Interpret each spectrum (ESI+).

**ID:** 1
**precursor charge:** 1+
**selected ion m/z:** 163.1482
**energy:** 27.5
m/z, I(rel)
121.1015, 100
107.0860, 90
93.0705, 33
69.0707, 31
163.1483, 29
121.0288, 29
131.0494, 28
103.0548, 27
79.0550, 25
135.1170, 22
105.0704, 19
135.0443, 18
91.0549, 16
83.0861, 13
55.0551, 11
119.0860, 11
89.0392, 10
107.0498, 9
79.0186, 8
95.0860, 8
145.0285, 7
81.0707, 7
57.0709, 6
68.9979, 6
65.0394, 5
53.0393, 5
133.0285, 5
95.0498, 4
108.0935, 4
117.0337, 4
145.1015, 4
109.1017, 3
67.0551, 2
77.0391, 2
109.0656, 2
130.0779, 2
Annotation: The ion is C12H19+. (p = 1.00).
Fragment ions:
163.1483 C12H19+ precursor
135.1170 C10H15+ (C2H4 lost)
121.1015 C9H13+ (C3H6 lost)
119.0860 C9H11+ (C3H8 lost)
107.0860 C8H11+ (C4H8 lost)
105.0704 C8H9+ (C4H10 lost)
95.0860 C7H11+ (C5H8 lost)
93.0705 C7H9+ (C5H10 lost)
91.0549 C7H7+ (C5H12 lost)
83.0861 C6H11+ (C6H8 lost)
81.0707 C6H9+ (C6H10 lost)
79.0550 C6H7+ (C6H12 lost)
69.0707 C5H9+ (C7H10 lost)
65.0394 C5H5+ (C7H14 lost)
57.0709 C4H9+
55.0551 C4H7+
53.0393 C4H5+

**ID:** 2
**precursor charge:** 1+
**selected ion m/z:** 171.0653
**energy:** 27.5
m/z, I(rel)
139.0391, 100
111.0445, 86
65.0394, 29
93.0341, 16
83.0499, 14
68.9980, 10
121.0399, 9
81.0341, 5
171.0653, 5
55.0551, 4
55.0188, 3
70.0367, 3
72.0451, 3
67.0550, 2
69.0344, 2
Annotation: C8H11O4+; most likely C8H10O4 as [M+H]+. No structure assigned. (p = 0.92).
Fragment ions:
171.0653 C8H11O4+ precursor
139.0391 C7H7O3+ (CH4O lost)
111.0445 C6H7O2+ (C2H4O2 lost)
93.0341 C6H5O+ (C2H6O3 lost)
83.0499 C5H7O+ (C3H4O3 lost)
81.0341 C5H5O+ (C3H6O3 lost)
68.9980 C3HO2+
65.0394 C5H5+

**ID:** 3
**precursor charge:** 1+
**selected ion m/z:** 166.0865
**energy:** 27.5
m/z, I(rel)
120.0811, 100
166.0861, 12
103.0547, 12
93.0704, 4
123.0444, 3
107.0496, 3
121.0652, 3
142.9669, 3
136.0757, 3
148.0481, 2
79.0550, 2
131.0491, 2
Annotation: Phenylalanine, C9H11NO2, [M+H]+, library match (level 2). SMILES NC(Cc1ccccc1)C(=O)O. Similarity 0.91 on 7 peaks.
Fragment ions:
166.0861 C9H12NO2+ precursor
131.0491 C9H7O+ (H2O + NH3 lost)
120.0811 C8H10N+ (CH2O2 lost)
107.0496 C7H7O+ (C2H5NO lost)
103.0547 C8H7+ (CH5NO2 lost)
93.0704 C7H9+ (C2H3NO2 lost)
79.0550 C6H7+ (C3H5NO2 lost)

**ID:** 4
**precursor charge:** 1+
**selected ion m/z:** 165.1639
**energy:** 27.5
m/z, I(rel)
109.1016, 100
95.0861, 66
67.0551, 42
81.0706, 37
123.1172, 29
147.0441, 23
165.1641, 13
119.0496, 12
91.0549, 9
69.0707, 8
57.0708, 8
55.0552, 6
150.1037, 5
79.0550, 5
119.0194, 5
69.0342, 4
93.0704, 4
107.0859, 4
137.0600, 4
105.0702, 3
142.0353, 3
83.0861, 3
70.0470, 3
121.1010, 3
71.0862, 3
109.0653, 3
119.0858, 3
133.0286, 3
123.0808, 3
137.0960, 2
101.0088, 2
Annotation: The ion is C12H21+. (p = 1.00).
Fragment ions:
165.1641 C12H21+ precursor
123.1172 C9H15+ (C3H6 lost)
109.1016 C8H13+ (C4H8 lost)
95.0861 C7H11+ (C5H10 lost)
93.0704 C7H9+ (C5H12 lost)
81.0706 C6H9+ (C6H12 lost)
79.0550 C6H7+ (C6H14 lost)
69.0707 C5H9+ (C7H12 lost)
67.0551 C5H7+ (C7H14 lost)
57.0708 C4H9+
55.0552 C4H7+

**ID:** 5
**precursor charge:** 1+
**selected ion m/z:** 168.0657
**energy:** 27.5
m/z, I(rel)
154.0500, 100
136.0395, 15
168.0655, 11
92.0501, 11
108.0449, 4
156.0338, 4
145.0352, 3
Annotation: C8H10NO3+; most likely C8H9NO3 as [M+H]+. No structure assigned. Class: Pyridines and derivatives. (p = 0.95).
Fragment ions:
168.0655 C8H10NO3+ precursor
154.0500 C7H8NO3+ (CH2 lost)
136.0395 C7H6NO2+ (CH4O lost)
108.0449 C6H6NO+ (C2H4O2 lost)
92.0501 C6H6N+ (C2H4O3 lost)

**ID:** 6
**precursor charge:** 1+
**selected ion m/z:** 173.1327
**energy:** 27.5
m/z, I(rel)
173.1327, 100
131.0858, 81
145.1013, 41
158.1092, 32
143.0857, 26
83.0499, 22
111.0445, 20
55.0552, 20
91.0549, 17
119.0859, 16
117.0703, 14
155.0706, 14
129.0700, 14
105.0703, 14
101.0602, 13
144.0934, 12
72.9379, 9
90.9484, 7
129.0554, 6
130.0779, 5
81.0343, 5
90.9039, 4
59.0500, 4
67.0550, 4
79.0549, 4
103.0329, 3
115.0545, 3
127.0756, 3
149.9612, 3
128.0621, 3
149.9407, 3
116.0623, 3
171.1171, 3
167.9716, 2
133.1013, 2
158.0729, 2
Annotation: The ion is C13H17+. (p = 1.00).
Fragment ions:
173.1327 C13H17+ precursor
158.1092 C12H14+•
145.1013 C11H13+ (C2H4 lost)
144.0934 C11H12+•
143.0857 C11H11+ (C2H6 lost)
131.0858 C10H11+ (C3H6 lost)
129.0700 C10H9+ (C3H8 lost)
119.0859 C9H11+ (C4H6 lost)
117.0703 C9H9+ (C4H8 lost)
115.0545 C9H7+ (C4H10 lost)
105.0703 C8H9+ (C5H8 lost)
91.0549 C7H7+ (C6H10 lost)
79.0549 C6H7+ (C7H10 lost)
67.0550 C5H7+
55.0552 C4H7+

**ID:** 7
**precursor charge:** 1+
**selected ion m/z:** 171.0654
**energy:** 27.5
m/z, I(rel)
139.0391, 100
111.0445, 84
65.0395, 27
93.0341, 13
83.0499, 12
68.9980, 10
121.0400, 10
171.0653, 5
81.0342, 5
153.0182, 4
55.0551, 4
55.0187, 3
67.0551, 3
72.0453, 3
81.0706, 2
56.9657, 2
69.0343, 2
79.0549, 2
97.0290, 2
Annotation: C8H11O4+; most likely C8H10O4 as [M+H]+. No structure assigned. (p = 0.91).
Fragment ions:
171.0653 C8H11O4+ precursor
139.0391 C7H7O3+ (CH4O lost)
111.0445 C6H7O2+ (C2H4O2 lost)
93.0341 C6H5O+ (C2H6O3 lost)
83.0499 C5H7O+ (C3H4O3 lost)
81.0342 C5H5O+ (C3H6O3 lost)
68.9980 C3HO2+
65.0395 C5H5+

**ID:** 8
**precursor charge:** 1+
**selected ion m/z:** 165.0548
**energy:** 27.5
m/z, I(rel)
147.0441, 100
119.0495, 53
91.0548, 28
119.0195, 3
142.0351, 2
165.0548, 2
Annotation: Putatively p-coumaric acid (C9H8O3, [M+H]+): O=C(O)C=Cc1ccc(O)cc1 Ambiguous: 3-hydroxycinnamic acid (O=C(O)C=Cc1cccc(O)c1) fits too. Class: Cinnamic acids and derivatives. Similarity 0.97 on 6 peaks.
Fragment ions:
165.0548 C9H9O3+ precursor
147.0441 C9H7O2+ (H2O lost)
119.0495 C8H7O+ (CH2O2 lost)
91.0548 C7H7+ (C2H2O3 lost)

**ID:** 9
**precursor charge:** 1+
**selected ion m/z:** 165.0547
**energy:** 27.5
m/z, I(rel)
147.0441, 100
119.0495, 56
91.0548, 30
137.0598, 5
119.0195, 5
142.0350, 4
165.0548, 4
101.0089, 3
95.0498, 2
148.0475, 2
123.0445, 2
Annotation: The ion is C9H9O3+. Class: Cinnamic acids and derivatives. (p = 1.00).
Fragment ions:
165.0548 C9H9O3+ precursor
147.0441 C9H7O2+ (H2O lost)
137.0598 C8H9O2+ (CO lost)
119.0495 C8H7O+ (CH2O2 lost)
91.0548 C7H7+ (C2H2O3 lost)

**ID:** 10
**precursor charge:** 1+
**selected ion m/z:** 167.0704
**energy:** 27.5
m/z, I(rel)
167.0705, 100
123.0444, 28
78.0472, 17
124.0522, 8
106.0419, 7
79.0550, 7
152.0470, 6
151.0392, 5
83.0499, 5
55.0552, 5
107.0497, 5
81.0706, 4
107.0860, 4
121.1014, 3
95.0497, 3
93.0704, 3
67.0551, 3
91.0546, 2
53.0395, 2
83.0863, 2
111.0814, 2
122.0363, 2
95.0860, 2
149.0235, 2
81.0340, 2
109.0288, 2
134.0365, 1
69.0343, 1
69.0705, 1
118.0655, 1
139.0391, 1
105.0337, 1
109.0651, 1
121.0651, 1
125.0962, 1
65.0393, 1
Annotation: The ion is C9H11O3+. (p = 1.00).
Structure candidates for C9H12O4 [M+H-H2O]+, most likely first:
COc1cc(CO)cc(OC)c1O (29%)
other (71%)
Fragment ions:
167.0705 C9H11O3+ precursor
152.0470 C8H8O3+•
151.0392 C8H7O3+ (CH4 lost)
139.0391 C7H7O3+ (C2H4 lost)
124.0522 C7H8O2+•
123.0444 C7H7O2+ (C2H4O lost)
121.0651 C8H9O+ (CH2O2 lost)
111.0814 C7H11O+ (C2O2 lost)
109.0651 C7H9O+ (C2H2O2 lost)
109.0288 C6H5O2+ (C3H6O lost)
107.0497 C7H7O+ (C2H4O2 lost)
106.0419 C7H6O+•
105.0337 C7H5O+ (C2H6O2 lost)
95.0860 C7H11+ (C2O3 lost)
95.0497 C6H7O+ (C3H4O2 lost)
93.0704 C7H9+ (C2H2O3 lost)
91.0546 C7H7+ (C2H4O3 lost)
83.0863 C6H11+ (C3O3 lost)
83.0499 C5H7O+ (C4H4O2 lost)
81.0706 C6H9+ (C3H2O3 lost)
81.0340 C5H5O+ (C4H6O2 lost)
79.0550 C6H7+ (C3H4O3 lost)
78.0472 C6H6+•
69.0705 C5H9+ (C4H2O3 lost)
69.0343 C4H5O+ (C5H6O2 lost)
67.0551 C5H7+
55.0552 C4H7+
53.0395 C4H5+

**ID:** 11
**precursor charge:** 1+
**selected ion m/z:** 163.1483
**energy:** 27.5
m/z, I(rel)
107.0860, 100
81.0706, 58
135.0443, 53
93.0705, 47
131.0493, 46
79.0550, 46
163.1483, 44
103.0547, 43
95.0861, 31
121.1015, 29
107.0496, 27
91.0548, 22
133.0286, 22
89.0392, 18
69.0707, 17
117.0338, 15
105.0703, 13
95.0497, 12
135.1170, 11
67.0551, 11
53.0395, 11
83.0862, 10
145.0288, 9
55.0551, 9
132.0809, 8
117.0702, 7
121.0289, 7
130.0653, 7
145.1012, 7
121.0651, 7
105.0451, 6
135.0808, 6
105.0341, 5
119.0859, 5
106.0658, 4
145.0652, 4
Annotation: The ion is C12H19+. (p = 1.00).
Fragment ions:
163.1483 C12H19+ precursor
135.1170 C10H15+ (C2H4 lost)
121.1015 C9H13+ (C3H6 lost)
119.0859 C9H11+ (C3H8 lost)
107.0860 C8H11+ (C4H8 lost)
105.0703 C8H9+ (C4H10 lost)
95.0861 C7H11+ (C5H8 lost)
93.0705 C7H9+ (C5H10 lost)
91.0548 C7H7+ (C5H12 lost)
83.0862 C6H11+ (C6H8 lost)
81.0706 C6H9+ (C6H10 lost)
79.0550 C6H7+ (C6H12 lost)
69.0707 C5H9+ (C7H10 lost)
67.0551 C5H7+ (C7H12 lost)
55.0551 C4H7+
53.0395 C4H5+

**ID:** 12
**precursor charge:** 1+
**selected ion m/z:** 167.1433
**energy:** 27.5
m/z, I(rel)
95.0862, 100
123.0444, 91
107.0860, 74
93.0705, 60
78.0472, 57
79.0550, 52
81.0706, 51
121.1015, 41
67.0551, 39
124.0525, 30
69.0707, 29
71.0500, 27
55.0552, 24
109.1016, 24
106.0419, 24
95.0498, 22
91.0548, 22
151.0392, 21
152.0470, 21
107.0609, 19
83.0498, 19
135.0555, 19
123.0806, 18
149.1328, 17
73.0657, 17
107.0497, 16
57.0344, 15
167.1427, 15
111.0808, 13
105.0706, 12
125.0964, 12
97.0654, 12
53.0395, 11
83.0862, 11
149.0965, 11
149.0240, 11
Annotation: C11H19O+; most likely C11H18O as [M+H]+. No structure assigned. (p = 0.97).
Structure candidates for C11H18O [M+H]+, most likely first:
2-(4-methylcyclohex-3-en-1-yl)but-3-en-2-ol, C=CC(C)(O)C1CC=C(C)CC1 (25%)
Nopol, CC1(C)C2CC=C(CCO)C1C2 (5%)
other (70%)
Fragment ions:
167.1427 C11H19O+ precursor
149.1328 C11H17+ (H2O lost)
125.0964 C8H13O+ (C3H6 lost)
123.0806 C8H11O+ (C3H8 lost)
121.1015 C9H13+ (C2H6O lost)
111.0808 C7H11O+ (C4H8 lost)
109.1016 C8H13+ (C3H6O lost)
107.0860 C8H11+ (C3H8O lost)
105.0706 C8H9+ (C3H10O lost)
97.0654 C6H9O+ (C5H10 lost)
95.0862 C7H11+ (C4H8O lost)
95.0498 C6H7O+ (C5H12 lost)
93.0705 C7H9+ (C4H10O lost)
91.0548 C7H7+ (C4H12O lost)
83.0862 C6H11+ (C5H8O lost)
83.0498 C5H7O+ (C6H12 lost)
81.0706 C6H9+ (C5H10O lost)
79.0550 C6H7+ (C5H12O lost)
78.0472 C6H6+•
73.0657 C4H9O+ (C7H10 lost)
71.0500 C4H7O+ (C7H12 lost)
69.0707 C5H9+ (C6H10O lost)
67.0551 C5H7+
57.0344 C3H5O+
55.0552 C4H7+
53.0395 C4H5+

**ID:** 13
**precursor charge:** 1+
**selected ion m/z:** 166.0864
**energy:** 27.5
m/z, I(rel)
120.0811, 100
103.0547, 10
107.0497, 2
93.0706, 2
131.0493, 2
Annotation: Phenylalanine, C9H11NO2, [M+H]+, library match (level 2). SMILES NC(Cc1ccccc1)C(=O)O.
Fragment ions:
131.0493 C9H7O+ (H2O + NH3 lost)
120.0811 C8H10N+ (CH2O2 lost)
107.0497 C7H7O+ (C2H5NO lost)
103.0547 C8H7+ (CH5NO2 lost)
93.0706 C7H9+ (C2H3NO2 lost)

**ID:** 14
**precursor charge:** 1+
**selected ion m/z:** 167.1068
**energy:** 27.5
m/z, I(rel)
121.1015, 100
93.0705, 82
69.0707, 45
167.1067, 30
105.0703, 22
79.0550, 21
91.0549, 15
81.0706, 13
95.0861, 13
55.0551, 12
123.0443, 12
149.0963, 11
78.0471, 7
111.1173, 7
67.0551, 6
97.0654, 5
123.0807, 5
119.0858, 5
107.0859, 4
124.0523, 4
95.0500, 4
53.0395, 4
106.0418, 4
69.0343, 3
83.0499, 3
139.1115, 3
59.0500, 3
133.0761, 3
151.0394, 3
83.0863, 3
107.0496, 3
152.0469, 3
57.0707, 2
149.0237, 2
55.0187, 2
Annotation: C10H15O2+; most likely C10H14O2 as [M+H]+. No structure assigned. (p = 0.96).
Structure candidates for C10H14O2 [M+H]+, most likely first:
Nepetalactone, CC1=COC(=O)C2C(C)CCC12 (8%)
3-propan-2-ylidene-5-prop-1-en-2-yloxolan-2-one, C=C(C)C1CC(=C(C)C)C(=O)O1 (8%)
Mintlactone, CC1=C2CCC(C)CC2OC1=O (4%)
2,4-dimethyl-3-(2-methylprop-1-enyl)-2H-furan-5-one, CC(C)=CC1=C(C)C(=O)OC1C (4%)
other (76%)
Fragment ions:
167.1067 C10H15O2+ precursor
149.0963 C10H13O+ (H2O lost)
123.0807 C8H11O+ (C2H4O lost)
123.0443 C7H7O2+ (C3H8 lost)
121.1015 C9H13+ (CH2O2 lost)
119.0858 C9H11+ (CH4O2 lost)
111.1173 C8H15+ (C2O2 lost)
107.0859 C8H11+ (C2H4O2 lost)
105.0703 C8H9+ (C2H6O2 lost)
97.0654 C6H9O+ (C4H6O lost)
95.0861 C7H11+ (C3H4O2 lost)
93.0705 C7H9+ (C3H6O2 lost)
91.0549 C7H7+ (C3H8O2 lost)
81.0706 C6H9+ (C4H6O2 lost)
79.0550 C6H7+ (C4H8O2 lost)
69.0707 C5H9+ (C5H6O2 lost)
67.0551 C5H7+
55.0551 C4H7+

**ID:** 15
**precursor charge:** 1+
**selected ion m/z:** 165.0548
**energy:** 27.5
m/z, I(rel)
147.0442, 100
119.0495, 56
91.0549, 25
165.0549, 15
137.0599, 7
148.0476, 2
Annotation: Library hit: p-coumaric acid; C9H8O3; [M+H]+; O=C(O)C=Cc1ccc(O)cc1. Alternative with the same formula: 3-hydroxycinnamic acid (O=C(O)C=Cc1cccc(O)c1). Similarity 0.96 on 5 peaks.
Fragment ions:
165.0549 C9H9O3+ precursor
147.0442 C9H7O2+ (H2O lost)
119.0495 C8H7O+ (CH2O2 lost)
91.0549 C7H7+ (C2H2O3 lost)

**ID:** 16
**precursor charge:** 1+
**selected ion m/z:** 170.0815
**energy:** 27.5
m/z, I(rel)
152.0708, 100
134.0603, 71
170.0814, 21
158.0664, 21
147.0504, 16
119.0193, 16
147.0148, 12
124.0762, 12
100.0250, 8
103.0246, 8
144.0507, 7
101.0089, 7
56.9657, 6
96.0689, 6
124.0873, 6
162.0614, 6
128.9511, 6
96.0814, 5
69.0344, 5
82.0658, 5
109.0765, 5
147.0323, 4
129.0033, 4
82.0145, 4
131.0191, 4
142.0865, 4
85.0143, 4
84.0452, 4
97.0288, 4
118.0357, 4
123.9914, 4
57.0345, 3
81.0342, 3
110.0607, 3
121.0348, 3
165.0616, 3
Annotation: C8H12NO3+; most likely C8H11NO3 as [M+H]+. No structure assigned. (p = 0.96).
Structure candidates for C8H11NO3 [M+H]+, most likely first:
pyridoxine, Cc1ncc(CO)c(CO)c1O (26%)
2,5-bis(hydroxymethyl)-4-methylpyridin-3-ol, Cc1c(CO)cnc(CO)c1O (6%)
other (68%)
Fragment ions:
170.0814 C8H12NO3+ precursor
152.0708 C8H10NO2+ (H2O lost)
142.0865 C7H12NO2+ (CO lost)
134.0603 C8H8NO+ (2 H2O lost)
124.0762 C7H10NO+ (CH2O2 lost)
96.0814 C6H10N+ (C2H2O3 lost)
82.0658 C5H8N+ (C3H4O3 lost)
69.0344 C4H5O+

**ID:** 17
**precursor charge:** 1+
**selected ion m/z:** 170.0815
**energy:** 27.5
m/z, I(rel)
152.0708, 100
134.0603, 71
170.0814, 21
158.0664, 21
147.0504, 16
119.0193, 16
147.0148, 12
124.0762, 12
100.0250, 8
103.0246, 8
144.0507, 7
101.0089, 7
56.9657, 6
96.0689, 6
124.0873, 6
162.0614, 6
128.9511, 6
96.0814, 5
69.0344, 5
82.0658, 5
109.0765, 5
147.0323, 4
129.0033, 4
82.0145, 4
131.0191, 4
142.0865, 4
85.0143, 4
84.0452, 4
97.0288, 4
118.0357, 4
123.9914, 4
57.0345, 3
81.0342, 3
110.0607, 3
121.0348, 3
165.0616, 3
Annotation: C8H12NO3+; most likely C8H11NO3 as [M+H]+. No structure assigned. (p = 0.96).
Structure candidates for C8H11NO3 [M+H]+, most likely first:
pyridoxine, Cc1ncc(CO)c(CO)c1O (26%)
2,5-bis(hydroxymethyl)-4-methylpyridin-3-ol, Cc1c(CO)cnc(CO)c1O (6%)
other (68%)
Fragment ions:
170.0814 C8H12NO3+ precursor
152.0708 C8H10NO2+ (H2O lost)
142.0865 C7H12NO2+ (CO lost)
134.0603 C8H8NO+ (2 H2O lost)
124.0762 C7H10NO+ (CH2O2 lost)
96.0814 C6H10N+ (C2H2O3 lost)
82.0658 C5H8N+ (C3H4O3 lost)
69.0344 C4H5O+

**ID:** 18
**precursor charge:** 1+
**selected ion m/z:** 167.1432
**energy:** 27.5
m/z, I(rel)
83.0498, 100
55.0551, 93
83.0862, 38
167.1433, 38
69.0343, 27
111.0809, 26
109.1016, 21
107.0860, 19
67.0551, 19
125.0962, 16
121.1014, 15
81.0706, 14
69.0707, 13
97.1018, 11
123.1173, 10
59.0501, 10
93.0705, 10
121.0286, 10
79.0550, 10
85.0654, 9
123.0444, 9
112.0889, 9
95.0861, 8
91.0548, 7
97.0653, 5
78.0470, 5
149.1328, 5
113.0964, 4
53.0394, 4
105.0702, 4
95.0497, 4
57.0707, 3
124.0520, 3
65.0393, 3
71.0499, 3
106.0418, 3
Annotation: C11H19O+; most likely C11H18O as [M+H]+. No structure assigned. (p = 0.98).
Fragment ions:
167.1433 C11H19O+ precursor
149.1328 C11H17+ (H2O lost)
125.0962 C8H13O+ (C3H6 lost)
123.1173 C9H15+ (C2H4O lost)
121.1014 C9H13+ (C2H6O lost)
113.0964 C7H13O+ (C4H6 lost)
111.0809 C7H11O+ (C4H8 lost)
109.1016 C8H13+ (C3H6O lost)
107.0860 C8H11+ (C3H8O lost)
97.1018 C7H13+ (C4H6O lost)
97.0653 C6H9O+ (C5H10 lost)
95.0861 C7H11+ (C4H8O lost)
93.0705 C7H9+ (C4H10O lost)
91.0548 C7H7+ (C4H12O lost)
85.0654 C5H9O+ (C6H10 lost)
83.0862 C6H11+ (C5H8O lost)
83.0498 C5H7O+ (C6H12 lost)
81.0706 C6H9+ (C5H10O lost)
79.0550 C6H7+ (C5H12O lost)
69.0707 C5H9+ (C6H10O lost)
69.0343 C4H5O+ (C7H14 lost)
67.0551 C5H7+
59.0501 C3H7O+
55.0551 C4H7+
53.0394 C4H5+

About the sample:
Study organism: Saraca dives
Mass spectrometer: Q Exactive
Study: Reference metabolome of Saraca dives, several tissues, redundant spectra removed
